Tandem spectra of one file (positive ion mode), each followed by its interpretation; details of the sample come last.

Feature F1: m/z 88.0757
70.0651; 100 "C4H8N+ (loss of H2O)"
71.0491; 18 "C4H7O+ (loss of NH3)"
Result: Ion C4H10NO+, likely [M+H]+ of C4H9NO; structure open. Confidence 0.93. Elutes at 16.5 min.
Candidates for C4H9NO [M+H]+, with the chance of each: 0.18 3-aminobut-3-en-2-ol, C=C(N)C(C)O | 0.16 2-methylazetidin-2-ol, CC1(O)CCN1 | 0.07 3-methylazetidin-2-ol, CC1CNC1O | 0.04 2-(1-Aziridinyl)ethanol, OCCN1CC1 | 0.55 none of these

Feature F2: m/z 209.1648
83.0855; 5 "C6H11+ (loss of C6H10N2O)"
84.0808; 4 "C5H10N+ (loss of C7H11NO)"
96.0808; 5 "C6H10N+ (loss of C6H11NO)"
100.1121; 85 "C6H14N+ (loss of C6H7NO)"
110.0601; 10 "C6H8NO+ (loss of C6H13N)"
120.0236; 5
127.0867; 61 "C6H11N2O+ (loss of C6H10)"
139.0867; 100 "C7H11N2O+ (loss of C5H10)"
190.9333; 6
192.1384; 8 "C12H18NO+ (loss of NH3)"
Result: Ion C12H21N2O+, likely [M+H]+ of C12H20N2O; structure open. Confidence 0.92. Elutes at 18.8 min.

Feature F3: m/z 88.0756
70.0651; 100 "C4H8N+ (loss of H2O)"
71.0491; 16 "C4H7O+ (loss of NH3)"
Result: Ion C4H10NO+, likely [M+H]+ of C4H9NO; structure open. Confidence 0.93. Elutes at 18.7 min.
Candidates for C4H9NO [M+H]+, with the chance of each: 0.18 2-methylazetidin-2-ol, CC1(O)CCN1 | 0.11 3-amino-2-methylprop-2-en-1-ol, CC(=CN)CO | 0.10 3-aminobut-3-en-2-ol, C=C(N)C(C)O | 0.07 4-iminobutan-2-ol, CC(O)CC=N | 0.03 2-(1-Aziridinyl)ethanol, OCCN1CC1 | 0.51 none of these

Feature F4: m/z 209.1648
83.0855; 5 "C6H11+ (loss of C6H10N2O)"
96.0808; 5 "C6H10N+ (loss of C6H11NO)"
100.1121; 77 "C6H14N+ (loss of C6H7NO)"
110.0601; 8 "C6H8NO+ (loss of C6H13N)"
120.0237; 10
127.0867; 61 "C6H11N2O+ (loss of C6H10)"
139.0867; 100 "C7H11N2O+ (loss of C5H10)"
190.9332; 5
192.1385; 10 "C12H18NO+ (loss of NH3)"
209.1652; 4 "C12H21N2O+ (precursor)"
Result: Ion C12H21N2O+, likely [M+H]+ of C12H20N2O; structure open. Confidence 0.92. Elutes at 16.7 min.

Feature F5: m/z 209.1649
83.0855; 5 "C6H11+ (loss of C6H10N2O)"
96.0808; 6 "C6H10N+ (loss of C6H11NO)"
100.1121; 84 "C6H14N+ (loss of C6H7NO)"
110.0601; 11 "C6H8NO+ (loss of C6H13N)"
120.0237; 9
127.0867; 65 "C6H11N2O+ (loss of C6H10)"
139.0867; 100 "C7H11N2O+ (loss of C5H10)"
146.1177; 4
190.9332; 9
192.1383; 9 "C12H18NO+ (loss of NH3)"
209.1643; 5 "C12H21N2O+ (precursor)"
Result: Composition C12H21N2O+; not identified further. Confidence 1.00. Elutes at 17.8 min.

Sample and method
Source given for the study: environmental samples
Instrument: LTQ Orbitrap Velos Pro
Sample: microcosm type: biotic; health: hydraulic fracturing unimpacted; time: day 14; treatment: DBNPA biocide; material: stream water; setting: East Elk stream
Project: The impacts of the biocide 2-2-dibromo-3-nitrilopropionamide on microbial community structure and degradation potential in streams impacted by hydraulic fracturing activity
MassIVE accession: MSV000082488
